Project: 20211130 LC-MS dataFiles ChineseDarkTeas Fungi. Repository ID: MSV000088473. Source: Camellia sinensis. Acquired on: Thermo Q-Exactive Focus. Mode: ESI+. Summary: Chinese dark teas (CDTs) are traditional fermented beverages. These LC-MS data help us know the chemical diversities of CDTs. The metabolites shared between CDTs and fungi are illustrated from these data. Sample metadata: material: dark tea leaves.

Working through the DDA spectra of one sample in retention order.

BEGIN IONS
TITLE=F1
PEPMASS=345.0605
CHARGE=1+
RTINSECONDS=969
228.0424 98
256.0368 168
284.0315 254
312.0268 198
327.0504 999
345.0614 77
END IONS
Ion formula C17H13O8+; adduct and structure open.
Peak assignments: m/z 256.0368 C14H8O5+• | m/z 284.0315 C15H8O6+• | m/z 327.0504 C17H11O7+ (H2O lost) | m/z 345.0614 precursor

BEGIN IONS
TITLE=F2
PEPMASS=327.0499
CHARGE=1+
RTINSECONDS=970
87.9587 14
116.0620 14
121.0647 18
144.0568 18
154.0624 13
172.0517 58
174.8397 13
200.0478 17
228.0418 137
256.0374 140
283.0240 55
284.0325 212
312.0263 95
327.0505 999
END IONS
Tentative composition C17H11O7+.
Peak assignments: m/z 172.0517 C11H8O2+• | m/z 228.0418 C13H8O4+• | m/z 256.0374 C14H8O5+• | m/z 284.0325 C15H8O6+• | m/z 327.0505 precursor

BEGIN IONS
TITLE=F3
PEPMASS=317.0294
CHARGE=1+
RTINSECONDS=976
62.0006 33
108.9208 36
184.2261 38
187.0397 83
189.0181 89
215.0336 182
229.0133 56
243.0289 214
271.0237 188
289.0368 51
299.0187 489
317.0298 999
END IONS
Likely formula C15H8O8 ([M+H]+, ion C15H9O8+).
Peak assignments: m/z 187.0397 C11H7O3+ (C4H2O5 lost) | m/z 215.0336 C12H7O4+ (C3H2O4 lost) | m/z 243.0289 C13H7O5+ (C2H2O3 lost) | m/z 317.0298 precursor

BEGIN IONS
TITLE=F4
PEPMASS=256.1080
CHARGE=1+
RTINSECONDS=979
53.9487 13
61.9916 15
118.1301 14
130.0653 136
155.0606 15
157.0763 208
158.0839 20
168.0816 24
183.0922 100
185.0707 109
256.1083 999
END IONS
Likely formula C14H13N3O2 ([M+H]+, ion C14H14N3O2+).
Peak assignments: m/z 130.0653 C9H8N+ (C5H6N2O2 lost) | m/z 155.0606 C10H7N2+ (C4H7NO2 lost) | m/z 157.0763 C10H9N2+ (C4H5NO2 lost) | m/z 168.0816 C12H10N+ (C2H4N2O2 lost) | m/z 183.0922 C12H11N2+ (C2H3NO2 lost) | m/z 185.0707 C11H9N2O+ (C3H5NO lost) | m/z 256.1083 precursor
Chance of each structure for C14H13N3O2 [M+H]+: 3-(1H-indol-3-ylmethylidene)-6-methylpiperazine-2,5-dione, CC1NC(=O)C(=Cc2c[nH]c3ccccc23)NC1=O 0.18 | other 0.82

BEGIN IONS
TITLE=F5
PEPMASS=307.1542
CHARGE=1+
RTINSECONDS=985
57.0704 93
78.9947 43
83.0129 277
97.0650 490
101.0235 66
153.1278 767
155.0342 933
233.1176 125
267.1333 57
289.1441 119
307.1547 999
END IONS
Ion formula C17H23O5+; adduct and structure open.
Peak assignments: m/z 57.0704 C4H9+ | m/z 83.0129 C4H3O2+ | m/z 97.0650 C6H9O+ | m/z 101.0235 C4H5O3+ | m/z 153.1278 C10H17O+ (C7H6O4 lost) | m/z 155.0342 C7H7O4+ (C10H16O lost) | m/z 233.1176 C14H17O3+ (C3H6O2 lost) | m/z 289.1441 C17H21O4+ (H2O lost) | m/z 307.1547 precursor

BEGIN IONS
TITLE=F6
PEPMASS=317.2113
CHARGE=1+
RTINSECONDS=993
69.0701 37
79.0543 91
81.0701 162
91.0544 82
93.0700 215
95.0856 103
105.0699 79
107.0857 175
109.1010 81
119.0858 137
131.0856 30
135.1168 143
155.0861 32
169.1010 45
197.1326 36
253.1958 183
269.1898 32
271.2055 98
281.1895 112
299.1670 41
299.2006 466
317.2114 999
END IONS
Ion formula C20H29O3+; adduct and structure open.
Peak assignments: m/z 69.0701 C5H9+ | m/z 79.0543 C6H7+ | m/z 81.0701 C6H9+ | m/z 91.0544 C7H7+ | m/z 93.0700 C7H9+ | m/z 95.0856 C7H11+ | m/z 105.0699 C8H9+ | m/z 107.0857 C8H11+ | m/z 109.1010 C8H13+ | m/z 119.0858 C9H11+ (C11H18O3 lost) | m/z 131.0856 C10H11+ (C10H18O3 lost) | m/z 135.1168 C10H15+ (C10H14O3 lost) | m/z 155.0861 C12H11+ (C8H18O3 lost) | m/z 169.1010 C13H13+ (C7H16O3 lost) | m/z 197.1326 C15H17+ (C5H12O3 lost) | m/z 253.1958 C19H25+ (CH2O2 + H2O lost) | m/z 269.1898 C19H25O+ (CH4O2 lost) | m/z 271.2055 C19H27O+ (CH2O2 lost) | m/z 299.2006 C20H27O2+ (H2O lost) | m/z 317.2114 precursor

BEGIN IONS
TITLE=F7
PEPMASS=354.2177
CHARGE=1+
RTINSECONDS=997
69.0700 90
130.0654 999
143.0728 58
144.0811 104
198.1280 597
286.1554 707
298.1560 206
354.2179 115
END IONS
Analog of Tryprostatin B (CC(C)=CCc1[nH]c2ccccc2c1CC1NC(=O)C2CCCN2C1=O); mass difference +2.0157, +H2. Formula C21H27N3O2, [M+H]+. Likely change: two more hydrogens (a reduced form). The link is tentative.
Peak assignments: m/z 69.0700 C5H9+ | m/z 130.0654 C9H8N+ | m/z 198.1280 C14H16N+ (C7H12N2O2 lost) | m/z 286.1554 C16H20N3O2+ (C5H8 lost) | m/z 298.1560 C17H20N3O2+ (C4H8 lost) | m/z 354.2179 precursor

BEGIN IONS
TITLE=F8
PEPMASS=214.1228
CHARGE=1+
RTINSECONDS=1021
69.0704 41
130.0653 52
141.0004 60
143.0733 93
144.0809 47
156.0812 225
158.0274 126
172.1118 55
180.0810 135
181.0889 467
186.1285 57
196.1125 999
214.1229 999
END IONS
Likely formula C14H15NO ([M+H]+, ion C14H16NO+).
Peak assignments: m/z 69.0704 C5H9+ (C9H7NO lost) | m/z 130.0653 C9H8N+ (C5H8O lost) | m/z 144.0809 C10H10N+ (C4H6O lost) | m/z 156.0812 C11H10N+ (C3H6O lost) | m/z 172.1118 C12H14N+ (C2H2O lost) | m/z 180.0810 C13H10N+ (CH6O lost) | m/z 181.0889 C13H11N+• | m/z 186.1285 C13H16N+ (CO lost) | m/z 196.1125 C14H14N+ (H2O lost) | m/z 214.1229 precursor

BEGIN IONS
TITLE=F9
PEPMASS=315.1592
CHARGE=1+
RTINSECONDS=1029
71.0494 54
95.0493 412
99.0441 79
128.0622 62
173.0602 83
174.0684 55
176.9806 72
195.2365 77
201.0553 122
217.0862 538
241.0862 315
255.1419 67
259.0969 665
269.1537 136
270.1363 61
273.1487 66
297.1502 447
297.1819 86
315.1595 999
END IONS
Ion formula C19H23O4+; adduct and structure open.
Peak assignments: m/z 71.0494 C4H7O+ | m/z 95.0493 C6H7O+ | m/z 99.0441 C5H7O2+ | m/z 173.0602 C11H9O2+ (C8H14O2 lost) | m/z 201.0553 C12H9O3+ (C7H14O lost) | m/z 217.0862 C13H13O3+ (C6H10O lost) | m/z 241.0862 C15H13O3+ (C4H10O lost) | m/z 259.0969 C15H15O4+ (C4H8 lost) | m/z 269.1537 C18H21O2+ (CH2O2 lost) | m/z 273.1487 C17H21O3+ (C2H2O lost) | m/z 315.1595 precursor
Chance of each structure for C19H22O4 [M+H]+: CC(=O)C=CC1CCc2c(cc(CC=C(C)C)c(O)c2C=O)O1 0.16 | other 0.84

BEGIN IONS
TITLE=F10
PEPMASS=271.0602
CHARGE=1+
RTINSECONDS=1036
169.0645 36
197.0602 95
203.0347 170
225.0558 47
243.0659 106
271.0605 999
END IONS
Ion formula C15H11O5+; adduct and structure open.
Peak assignments: m/z 169.0645 C12H9O+ (C3H2O4 lost) | m/z 197.0602 C13H9O2+ (C2H2O3 lost) | m/z 203.0347 C11H7O4+ (C4H4O lost) | m/z 225.0558 C14H9O3+ (CH2O2 lost) | m/z 243.0659 C14H11O4+ (CO lost) | m/z 271.0605 precursor

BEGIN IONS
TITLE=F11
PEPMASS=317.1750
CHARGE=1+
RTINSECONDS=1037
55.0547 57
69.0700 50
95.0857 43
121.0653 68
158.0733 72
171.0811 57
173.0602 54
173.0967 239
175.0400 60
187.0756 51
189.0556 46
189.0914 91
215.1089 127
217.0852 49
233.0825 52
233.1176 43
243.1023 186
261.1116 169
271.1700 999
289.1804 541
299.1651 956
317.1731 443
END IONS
Ion formula C19H25O4+; adduct and structure open.
Peak assignments: m/z 55.0547 C4H7+ | m/z 69.0700 C5H9+ | m/z 95.0857 C7H11+ | m/z 121.0653 C8H9O+ (C11H16O3 lost) | m/z 171.0811 C12H11O+ (C7H14O3 lost) | m/z 173.0602 C11H9O2+ (C8H16O2 lost) | m/z 173.0967 C12H13O+ (C7H12O3 lost) | m/z 175.0400 C10H7O3+ (C9H18O lost) | m/z 187.0756 C12H11O2+ (C7H14O2 lost) | m/z 189.0556 C11H9O3+ (C8H16O lost) | m/z 189.0914 C12H13O2+ (C7H12O2 lost) | m/z 233.1176 C14H17O3+ (C5H8O lost) | m/z 243.1023 C15H15O3+ (C4H10O lost) | m/z 271.1700 C18H23O2+ (CH2O2 lost) | m/z 289.1804 C18H25O3+ (CO lost) | m/z 299.1651 C19H23O3+ (H2O lost) | m/z 317.1731 precursor
Chance of each structure for C19H24O4 [M+H]+: euroticin H, CCCCCC1(O)Cc2c3c(cc(O)c2C1=O)C=CC(C)(C)O3 0.09 | CCC(C)C=C(C)C=CC(=O)Cc1cc(O)c(C)c(O)c1C=O 0.09 | other 0.82

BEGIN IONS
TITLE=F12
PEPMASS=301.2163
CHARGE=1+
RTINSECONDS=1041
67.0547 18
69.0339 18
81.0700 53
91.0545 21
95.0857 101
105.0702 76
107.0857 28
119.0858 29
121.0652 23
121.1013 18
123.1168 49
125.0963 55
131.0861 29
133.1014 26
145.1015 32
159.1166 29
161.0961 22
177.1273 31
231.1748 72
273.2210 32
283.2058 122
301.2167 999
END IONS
Ion formula C20H29O2+; adduct and structure open.
Peak assignments: m/z 67.0547 C5H7+ | m/z 69.0339 C4H5O+ | m/z 81.0700 C6H9+ | m/z 91.0545 C7H7+ | m/z 95.0857 C7H11+ | m/z 105.0702 C8H9+ (C12H20O2 lost) | m/z 107.0857 C8H11+ (C12H18O2 lost) | m/z 119.0858 C9H11+ (C11H18O2 lost) | m/z 121.0652 C8H9O+ (C12H20O lost) | m/z 121.1013 C9H13+ (C11H16O2 lost) | m/z 123.1168 C9H15+ (C11H14O2 lost) | m/z 125.0963 C8H13O+ (C12H16O lost) | m/z 131.0861 C10H11+ (C10H18O2 lost) | m/z 133.1014 C10H13+ (C10H16O2 lost) | m/z 145.1015 C11H13+ (C9H16O2 lost) | m/z 159.1166 C12H15+ (C8H14O2 lost) | m/z 161.0961 C11H13O+ (C9H16O lost) | m/z 177.1273 C12H17O+ (C8H12O lost) | m/z 231.1748 C16H23O+ (C4H6O lost) | m/z 273.2210 C19H29O+ (CO lost) | m/z 283.2058 C20H27O+ (H2O lost) | m/z 301.2167 precursor

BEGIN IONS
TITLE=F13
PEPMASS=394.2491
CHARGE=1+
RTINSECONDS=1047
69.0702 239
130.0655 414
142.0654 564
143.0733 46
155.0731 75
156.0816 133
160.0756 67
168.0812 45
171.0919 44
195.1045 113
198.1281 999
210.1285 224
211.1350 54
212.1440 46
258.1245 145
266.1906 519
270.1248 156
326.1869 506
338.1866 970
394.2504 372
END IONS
Likely formula C24H31N3O2 ([M+H]+, ion C24H32N3O2+).
Peak assignments: m/z 69.0702 C5H9+ | m/z 130.0655 C9H8N+ | m/z 142.0654 C10H8N+ | m/z 156.0816 C11H10N+ | m/z 160.0756 C10H10NO+ | m/z 168.0812 C12H10N+ | m/z 171.0919 C11H11N2+ | m/z 195.1045 C14H13N+• | m/z 198.1281 C14H16N+ (C10H16N2O2 lost) | m/z 210.1285 C15H16N+ (C9H16N2O2 lost) | m/z 212.1440 C15H18N+ (C9H14N2O2 lost) | m/z 258.1245 C14H16N3O2+ (C10H16 lost) | m/z 266.1906 C19H24N+ (C5H8N2O2 lost) | m/z 270.1248 C15H16N3O2+ (C9H16 lost) | m/z 326.1869 C19H24N3O2+ (C5H8 lost) | m/z 338.1866 C20H24N3O2+ (C4H8 lost) | m/z 394.2504 precursor
Chance of each structure for C24H31N3O2 [M+H]+: tardioxopiperazine A, C=CC(C)(C)c1[nH]c2ccc(CC=C(C)C)cc2c1CC1N=C(O)C(C)N=C1O 0.18 | C=CC(C)(C)c1[nH]c2c(CC=C(C)C)cccc2c1CC1NC(=O)C(C)NC1=O 0.11 | CC(C)=CCN1c2ccccc2C2(CC=C(C)C)CC3C(=O)NC(C)C(=O)N3C12 0.03 | other 0.68

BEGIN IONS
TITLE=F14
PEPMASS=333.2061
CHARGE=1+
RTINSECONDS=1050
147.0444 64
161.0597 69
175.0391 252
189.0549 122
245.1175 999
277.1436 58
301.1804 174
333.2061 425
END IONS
Likely formula C20H28O4 ([M+H]+, ion C20H29O4+).
Peak assignments: m/z 147.0444 C9H7O2+ (C11H22O2 lost) | m/z 161.0597 C10H9O2+ (C10H20O2 lost) | m/z 175.0391 C10H7O3+ (C10H22O lost) | m/z 189.0549 C11H9O3+ (C9H20O lost) | m/z 245.1175 C15H17O3+ (C5H12O lost) | m/z 277.1436 C16H21O4+ (C4H8 lost) | m/z 301.1804 C19H25O3+ (CH4O lost) | m/z 333.2061 precursor

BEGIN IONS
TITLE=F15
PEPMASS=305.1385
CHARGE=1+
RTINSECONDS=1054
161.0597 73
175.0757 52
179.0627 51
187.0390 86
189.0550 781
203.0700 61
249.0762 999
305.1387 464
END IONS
Likely formula C17H20O5 ([M+H]+, ion C17H21O5+).
Peak assignments: m/z 161.0597 C10H9O2+ (C7H12O3 lost) | m/z 175.0757 C11H11O2+ (C6H10O3 lost) | m/z 187.0390 C11H7O3+ (C6H14O2 lost) | m/z 189.0550 C11H9O3+ (C6H12O2 lost) | m/z 203.0700 C12H11O3+ (C5H10O2 lost) | m/z 249.0762 C13H13O5+ (C4H8 lost) | m/z 305.1387 precursor

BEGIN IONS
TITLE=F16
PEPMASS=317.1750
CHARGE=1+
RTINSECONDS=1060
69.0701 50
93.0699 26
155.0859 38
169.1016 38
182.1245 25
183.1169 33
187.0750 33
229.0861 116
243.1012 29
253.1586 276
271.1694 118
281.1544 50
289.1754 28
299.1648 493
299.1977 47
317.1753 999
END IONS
Ion formula C19H25O4+; adduct and structure open.
Peak assignments: m/z 69.0701 C5H9+ | m/z 93.0699 C7H9+ | m/z 155.0859 C12H11+ (C7H14O4 lost) | m/z 169.1016 C13H13+ (C6H12O4 lost) | m/z 183.1169 C14H15+ (C5H10O4 lost) | m/z 187.0750 C12H11O2+ (C7H14O2 lost) | m/z 229.0861 C14H13O3+ (C5H12O lost) | m/z 243.1012 C15H15O3+ (C4H10O lost) | m/z 253.1586 C18H21O+ (CH2O2 + H2O lost) | m/z 271.1694 C18H23O2+ (CH2O2 lost) | m/z 281.1544 C19H21O2+ (2 H2O lost) | m/z 299.1648 C19H23O3+ (H2O lost) | m/z 317.1753 precursor
Chance of each structure for C19H24O4 [M+H]+: C=CC1(C)C=C2C(=O)OC(=O)C3=C(CCCC3(C)C)C2(O)CC1 0.19 | Nagilactone f, CC(C)C1OC(=O)C=C2C1=CC1OC(=O)C3(C)CCCC2(C)C13 0.04 | CC1=CC2(CCC3C(C)(C)CCCC34COC(=O)C=C24)OC1=O 0.04 | other 0.73

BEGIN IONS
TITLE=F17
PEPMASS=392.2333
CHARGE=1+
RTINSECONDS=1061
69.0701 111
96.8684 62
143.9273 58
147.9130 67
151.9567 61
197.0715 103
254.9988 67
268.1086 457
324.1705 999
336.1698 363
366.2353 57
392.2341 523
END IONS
Likely formula C24H29N3O2 ([M+H]+, ion C24H30N3O2+).
Peak assignments: m/z 69.0701 C5H9+ | m/z 197.0715 C12H9N2O+ (C12H21NO lost) | m/z 268.1086 C15H14N3O2+ (C9H16 lost) | m/z 324.1705 C19H22N3O2+ (C5H8 lost) | m/z 392.2341 precursor
Chance of each structure for C24H29N3O2 [M+H]+: isoechinulin A, C=CC(C)(C)c1[nH]c2ccc(CC=C(C)C)cc2c1C=C1NC(=O)C(C)NC1=O 0.20 | Neoechinulin D, C=CC(C)(C)c1[nH]c2cc(CC=C(C)C)ccc2c1C=C1N=C(O)C(C)N=C1O 0.14 | variecolorin G, C=CC(C)(C)c1[nH]c2c(CC=C(C)C)cccc2c1C=C1N=C(O)C(C)N=C1O 0.03 | other 0.63

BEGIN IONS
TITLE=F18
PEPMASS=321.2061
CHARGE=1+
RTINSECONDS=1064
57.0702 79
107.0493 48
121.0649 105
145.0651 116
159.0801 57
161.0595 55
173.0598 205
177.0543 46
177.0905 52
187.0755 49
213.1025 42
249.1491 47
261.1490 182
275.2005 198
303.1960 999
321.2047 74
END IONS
Likely formula C19H28O4 ([M+H]+, ion C19H29O4+).
Peak assignments: m/z 57.0702 C4H9+ | m/z 107.0493 C7H7O+ | m/z 121.0649 C8H9O+ | m/z 145.0651 C10H9O+ (C9H20O3 lost) | m/z 159.0801 C11H11O+ (C8H18O3 lost) | m/z 161.0595 C10H9O2+ (C9H20O2 lost) | m/z 173.0598 C11H9O2+ (C8H20O2 lost) | m/z 177.0543 C10H9O3+ (C9H20O lost) | m/z 177.0905 C11H13O2+ (C8H16O2 lost) | m/z 249.1491 C15H21O3+ (C4H8O lost) | m/z 261.1490 C16H21O3+ (C3H8O lost) | m/z 275.2005 C18H27O2+ (CH2O2 lost) | m/z 303.1960 C19H27O3+ (H2O lost) | m/z 321.2047 precursor
Chance of each structure for C19H28O4 [M+H]+: Salicylaldehydium B, CCCCCCCc1c(O)cc2c(c1C=O)OC(C)(C)C(O)C2 0.44 | CCCOc1cc(O)c2c(c1)CCCCCCCC(C)OC2=O 0.04 | other 0.52

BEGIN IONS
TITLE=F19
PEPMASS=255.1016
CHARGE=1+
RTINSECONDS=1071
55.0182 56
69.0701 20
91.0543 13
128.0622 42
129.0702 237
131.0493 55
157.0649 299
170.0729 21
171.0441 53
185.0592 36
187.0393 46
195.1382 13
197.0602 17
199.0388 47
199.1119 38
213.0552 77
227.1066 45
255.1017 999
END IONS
Ion formula C16H15O3+; adduct and structure open. Class: Coumarins and derivatives.
Peak assignments: m/z 55.0182 C3H3O+ | m/z 69.0701 C5H9+ (C11H6O3 lost) | m/z 91.0543 C7H7+ (C9H8O3 lost) | m/z 128.0622 C10H8+• | m/z 129.0702 C10H9+ (C6H6O3 lost) | m/z 131.0493 C9H7O+ (C7H8O2 lost) | m/z 157.0649 C11H9O+ (C5H6O2 lost) | m/z 171.0441 C11H7O2+ (C5H8O lost) | m/z 185.0592 C12H9O2+ (C4H6O lost) | m/z 187.0393 C11H7O3+ (C5H8 lost) | m/z 197.0602 C13H9O2+ (C3H6O lost) | m/z 199.0388 C12H7O3+ (C4H8 lost) | m/z 199.1119 C14H15O+ (C2O2 lost) | m/z 213.0552 C13H9O3+ (C3H6 lost) | m/z 227.1066 C15H15O2+ (CO lost) | m/z 255.1017 precursor

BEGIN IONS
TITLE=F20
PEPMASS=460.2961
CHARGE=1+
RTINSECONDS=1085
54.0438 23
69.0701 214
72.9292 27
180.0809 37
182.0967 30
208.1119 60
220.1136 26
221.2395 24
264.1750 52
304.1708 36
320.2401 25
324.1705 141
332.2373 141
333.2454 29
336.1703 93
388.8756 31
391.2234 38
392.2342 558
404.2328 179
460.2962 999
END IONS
Likely formula C29H37N3O2 ([M+H]+, ion C29H38N3O2+).
Peak assignments: m/z 69.0701 C5H9+ | m/z 180.0809 C13H10N+ | m/z 182.0967 C13H12N+ | m/z 208.1119 C15H14N+ | m/z 264.1750 C19H22N+ (C10H16N2O2 lost) | m/z 304.1708 C21H22NO+ (C8H16N2O lost) | m/z 324.1705 C19H22N3O2+ (C10H16 lost) | m/z 332.2373 C24H30N+ (C5H8N2O2 lost) | m/z 336.1703 C20H22N3O2+ (C9H16 lost) | m/z 392.2342 C24H30N3O2+ (C5H8 lost) | m/z 460.2962 precursor
Chance of each structure for C29H37N3O2 [M+H]+: C=CC(C)(C)c1[nH]c2c(C=CC(=C)C)cc(CC=C(C)C)cc2c1CC1N=C(O)C(C)N=C1O (in silico) 0.07 | C=CC(C)(C)c1[nH]c2c(C=CC(=C)C)c(CC=C(C)C)ccc2c1CC1NC(=O)C(C)NC1=O (in silico) 0.05 | C=CC(C)(C)c1[nH]c2ccc(C=CC(=C)C)c(CC=C(C)C)c2c1CC1NC(=O)C(C)NC1=O (in silico) 0.03 | other 0.85

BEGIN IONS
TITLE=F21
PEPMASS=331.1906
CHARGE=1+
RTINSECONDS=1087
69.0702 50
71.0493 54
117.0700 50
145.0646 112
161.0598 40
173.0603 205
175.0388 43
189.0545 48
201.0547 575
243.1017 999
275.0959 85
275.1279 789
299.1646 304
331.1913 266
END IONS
Likely formula C20H26O4 ([M+H]+, ion C20H27O4+).
Peak assignments: m/z 69.0702 C5H9+ | m/z 71.0493 C4H7O+ | m/z 117.0700 C9H9+ | m/z 145.0646 C10H9O+ (C10H18O3 lost) | m/z 161.0598 C10H9O2+ (C10H18O2 lost) | m/z 173.0603 C11H9O2+ (C9H18O2 lost) | m/z 175.0388 C10H7O3+ (C10H20O lost) | m/z 189.0545 C11H9O3+ (C9H18O lost) | m/z 201.0547 C12H9O3+ (C8H18O lost) | m/z 243.1017 C15H15O3+ (C5H12O lost) | m/z 275.1279 C16H19O4+ (C4H8 lost) | m/z 299.1646 C19H23O3+ (CH4O lost) | m/z 331.1913 precursor

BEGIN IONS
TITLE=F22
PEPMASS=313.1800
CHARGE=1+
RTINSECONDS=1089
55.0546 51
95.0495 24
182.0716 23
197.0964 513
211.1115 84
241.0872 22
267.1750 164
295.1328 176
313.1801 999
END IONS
Ion formula C20H25O3+; adduct and structure open.
Peak assignments: m/z 55.0546 C4H7+ | m/z 95.0495 C6H7O+ | m/z 197.0964 C14H13O+ (C6H12O2 lost) | m/z 211.1115 C15H15O+ (C5H10O2 lost) | m/z 241.0872 C15H13O3+ (C5H12 lost) | m/z 267.1750 C19H23O+ (CH2O2 lost) | m/z 313.1801 precursor

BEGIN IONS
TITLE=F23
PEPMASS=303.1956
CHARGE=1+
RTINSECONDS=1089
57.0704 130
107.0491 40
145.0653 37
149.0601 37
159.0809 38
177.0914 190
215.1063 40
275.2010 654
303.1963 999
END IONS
Ion formula C19H27O3+; adduct and structure open.
Peak assignments: m/z 57.0704 C4H9+ | m/z 107.0491 C7H7O+ (C12H20O2 lost) | m/z 145.0653 C10H9O+ (C9H18O2 lost) | m/z 149.0601 C9H9O2+ (C10H18O lost) | m/z 159.0809 C11H11O+ (C8H16O2 lost) | m/z 177.0914 C11H13O2+ (C8H14O lost) | m/z 215.1063 C14H15O2+ (C5H12O lost) | m/z 275.2010 C18H27O2+ (CO lost) | m/z 303.1963 precursor

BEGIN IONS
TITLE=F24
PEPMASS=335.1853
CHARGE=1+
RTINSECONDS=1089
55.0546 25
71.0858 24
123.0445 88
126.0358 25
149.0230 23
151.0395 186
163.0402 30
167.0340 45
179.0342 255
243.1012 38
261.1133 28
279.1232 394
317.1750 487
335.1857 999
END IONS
Ion formula C19H27O5+; adduct and structure open.
Peak assignments: m/z 55.0546 C4H7+ | m/z 71.0858 C5H11+ | m/z 123.0445 C7H7O2+ | m/z 149.0230 C8H5O3+ (C11H22O2 lost) | m/z 151.0395 C8H7O3+ (C11H20O2 lost) | m/z 163.0402 C9H7O3+ (C10H20O2 lost) | m/z 167.0340 C8H7O4+ (C11H20O lost) | m/z 179.0342 C9H7O4+ (C10H20O lost) | m/z 261.1133 C15H17O4+ (C4H10O lost) | m/z 279.1232 C15H19O5+ (C4H8 lost) | m/z 317.1750 C19H25O4+ (H2O lost) | m/z 335.1857 precursor

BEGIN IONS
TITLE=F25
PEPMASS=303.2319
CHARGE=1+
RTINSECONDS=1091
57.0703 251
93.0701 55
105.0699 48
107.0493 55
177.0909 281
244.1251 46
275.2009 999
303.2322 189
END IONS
Ion formula C20H31O2+; adduct and structure open.
Peak assignments: m/z 57.0703 C4H9+ | m/z 93.0701 C7H9+ | m/z 105.0699 C8H9+ (C12H22O2 lost) | m/z 107.0493 C7H7O+ (C13H24O lost) | m/z 177.0909 C11H13O2+ (C9H18 lost) | m/z 275.2009 C18H27O2+ (C2H4 lost) | m/z 303.2322 precursor
